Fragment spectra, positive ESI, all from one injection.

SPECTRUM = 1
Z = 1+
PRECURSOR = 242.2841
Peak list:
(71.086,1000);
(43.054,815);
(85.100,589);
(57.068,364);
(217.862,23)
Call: Ion formula C16H36N+; adduct and structure open. Estimated probability 1.00. RT 4.9 min.

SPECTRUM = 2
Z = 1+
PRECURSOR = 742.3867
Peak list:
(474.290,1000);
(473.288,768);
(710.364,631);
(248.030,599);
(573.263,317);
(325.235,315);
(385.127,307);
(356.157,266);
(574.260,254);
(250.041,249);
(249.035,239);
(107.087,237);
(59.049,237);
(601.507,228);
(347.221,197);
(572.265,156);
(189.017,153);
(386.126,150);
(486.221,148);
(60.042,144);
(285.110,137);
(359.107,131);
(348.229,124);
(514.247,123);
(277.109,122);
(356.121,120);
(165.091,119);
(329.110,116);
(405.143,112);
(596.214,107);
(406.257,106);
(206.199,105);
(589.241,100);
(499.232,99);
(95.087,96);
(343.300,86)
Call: Formula only (level 4): C41H49F2N7O4, [M+H]+. RT 4.9 min.

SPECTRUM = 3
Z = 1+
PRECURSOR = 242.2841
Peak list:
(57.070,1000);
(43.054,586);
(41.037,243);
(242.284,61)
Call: Peaks explained: 57.070 C4H9+, 43.054 C3H7+. Ion formula C16H36N+; adduct and structure open. Likely class: Organonitrogen compounds. Estimated probability 1.00. RT 5.0 min.

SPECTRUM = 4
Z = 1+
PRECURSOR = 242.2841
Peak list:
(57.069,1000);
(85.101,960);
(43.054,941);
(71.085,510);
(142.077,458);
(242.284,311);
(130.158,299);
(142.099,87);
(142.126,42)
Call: Ion formula C16H36N+; adduct and structure open. Likely class: Organonitrogen compounds. Estimated probability 1.00. RT 5.3 min.

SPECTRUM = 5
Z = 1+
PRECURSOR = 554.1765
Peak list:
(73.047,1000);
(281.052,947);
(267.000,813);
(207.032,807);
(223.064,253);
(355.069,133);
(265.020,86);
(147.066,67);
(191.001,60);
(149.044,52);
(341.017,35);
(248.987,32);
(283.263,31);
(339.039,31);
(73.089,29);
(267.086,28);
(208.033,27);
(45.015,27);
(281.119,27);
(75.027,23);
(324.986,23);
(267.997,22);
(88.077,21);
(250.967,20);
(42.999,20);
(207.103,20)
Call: Unassigned. RT 5.2 min.

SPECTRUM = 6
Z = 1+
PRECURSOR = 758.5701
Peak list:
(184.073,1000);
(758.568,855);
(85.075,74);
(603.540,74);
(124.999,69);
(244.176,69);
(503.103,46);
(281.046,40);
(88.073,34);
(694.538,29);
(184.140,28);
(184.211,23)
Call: Fragments: 184.073 C5H15NO4P+, 124.999 C2H6O4P+. Lipid: PC 34:2 (C42H80NO8P, [M+H]+). RT 5.7 min.

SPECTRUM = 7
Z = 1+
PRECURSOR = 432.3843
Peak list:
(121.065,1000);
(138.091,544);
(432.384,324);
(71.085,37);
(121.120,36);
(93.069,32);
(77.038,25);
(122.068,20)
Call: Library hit: CCCCCCCCCCCCCCCCCCCC(=O)NCCc1ccc(O)cc1; C28H49NO2; [M+H]+. Chain, branch and double-bond positions are not determined. Belongs to Phenols. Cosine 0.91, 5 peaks. RT 6.0 min.

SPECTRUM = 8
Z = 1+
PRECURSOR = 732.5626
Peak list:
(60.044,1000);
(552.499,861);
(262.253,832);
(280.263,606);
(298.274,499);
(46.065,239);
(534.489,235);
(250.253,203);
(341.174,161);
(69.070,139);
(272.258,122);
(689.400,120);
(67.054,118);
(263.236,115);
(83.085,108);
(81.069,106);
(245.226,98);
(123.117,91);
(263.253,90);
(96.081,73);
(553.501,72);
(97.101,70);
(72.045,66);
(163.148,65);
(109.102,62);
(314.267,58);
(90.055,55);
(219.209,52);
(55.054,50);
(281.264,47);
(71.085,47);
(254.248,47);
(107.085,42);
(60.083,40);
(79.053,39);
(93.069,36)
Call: Likely formula C40H77NO10 ([M+H]+, ion C40H78NO10+). Likely class: Sphingolipids. Estimated probability 0.96. RT 5.7 min.

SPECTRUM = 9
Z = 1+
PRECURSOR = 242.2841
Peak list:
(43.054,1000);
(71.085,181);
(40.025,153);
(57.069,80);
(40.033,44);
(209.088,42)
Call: Peaks explained: 71.085 C5H11+, 57.069 C4H9+, 43.054 C3H7+. Ion formula C16H36N+; adduct and structure open. Likely class: Organonitrogen compounds. Estimated probability 1.00. RT 5.4 min.

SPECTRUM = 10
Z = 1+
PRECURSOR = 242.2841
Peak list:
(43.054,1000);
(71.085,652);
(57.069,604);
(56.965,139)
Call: Ion formula C16H36N+; adduct and structure open. Likely class: Organonitrogen compounds. Estimated probability 1.00. RT 5.5 min.

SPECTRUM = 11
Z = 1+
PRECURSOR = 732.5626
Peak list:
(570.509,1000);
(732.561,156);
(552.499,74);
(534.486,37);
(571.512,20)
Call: Fragments: 570.509 C34H68NO5+, 552.499 C34H66NO4+. Lipid HexCer 34:1;O4 (C40H77NO10, [M+H]+); chains and positions are not fixed. Estimated probability 0.99. RT 5.8 min.

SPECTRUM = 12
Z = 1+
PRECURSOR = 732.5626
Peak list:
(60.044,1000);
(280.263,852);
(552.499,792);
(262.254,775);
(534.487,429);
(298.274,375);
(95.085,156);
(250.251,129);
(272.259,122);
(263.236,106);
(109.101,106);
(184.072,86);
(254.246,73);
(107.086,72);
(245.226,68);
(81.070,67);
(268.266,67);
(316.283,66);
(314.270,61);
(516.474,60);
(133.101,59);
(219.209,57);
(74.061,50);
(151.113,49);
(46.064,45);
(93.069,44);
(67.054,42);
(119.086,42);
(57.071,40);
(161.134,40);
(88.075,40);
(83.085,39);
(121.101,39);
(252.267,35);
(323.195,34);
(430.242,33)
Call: Likely formula C40H77NO10 ([M+H]+, ion C40H78NO10+). Likely class: Sphingolipids. Estimated probability 0.96. RT 5.7 min.

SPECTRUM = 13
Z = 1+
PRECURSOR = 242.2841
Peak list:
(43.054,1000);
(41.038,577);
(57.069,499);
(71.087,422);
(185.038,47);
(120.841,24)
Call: Ion formula C16H36N+; adduct and structure open. Estimated probability 1.00. RT 5.5 min.

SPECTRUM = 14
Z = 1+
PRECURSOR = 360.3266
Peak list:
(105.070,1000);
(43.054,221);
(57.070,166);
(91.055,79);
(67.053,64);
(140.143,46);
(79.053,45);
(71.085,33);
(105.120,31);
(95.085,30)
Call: Ion formula C24H42NO+; adduct and structure open. Estimated probability 1.00. RT 5.7 min.

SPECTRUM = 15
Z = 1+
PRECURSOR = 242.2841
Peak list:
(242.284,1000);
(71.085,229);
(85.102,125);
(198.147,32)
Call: Assigned ions: 85.102 C6H13+, 71.085 C5H11+. Ion formula C16H36N+; adduct and structure open. Likely class: Organonitrogen compounds. Estimated probability 1.00. RT 4.9 min.

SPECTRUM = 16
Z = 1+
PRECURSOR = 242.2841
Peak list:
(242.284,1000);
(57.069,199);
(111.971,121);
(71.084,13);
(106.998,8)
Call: Ion formula C16H36N+; adduct and structure open. Likely class: Organonitrogen compounds. Estimated probability 1.00. RT 5.0 min.

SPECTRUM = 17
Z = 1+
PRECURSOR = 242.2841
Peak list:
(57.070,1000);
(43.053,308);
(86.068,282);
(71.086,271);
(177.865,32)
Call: Ion formula C16H36N+; adduct and structure open. Estimated probability 1.00. RT 5.1 min.

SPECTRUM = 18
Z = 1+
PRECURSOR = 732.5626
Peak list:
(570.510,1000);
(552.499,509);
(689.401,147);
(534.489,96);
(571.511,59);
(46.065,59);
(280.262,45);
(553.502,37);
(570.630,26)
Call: Lipid HexCer 34:1;O4 (C40H77NO10, [M+H]+); chains and positions are not fixed. Estimated probability 0.96. RT 5.7 min.

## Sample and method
Species: Thapsia garganica
Preparation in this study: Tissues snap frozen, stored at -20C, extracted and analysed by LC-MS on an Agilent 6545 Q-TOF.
Title: Thapsia Chemical Defense
Keywords: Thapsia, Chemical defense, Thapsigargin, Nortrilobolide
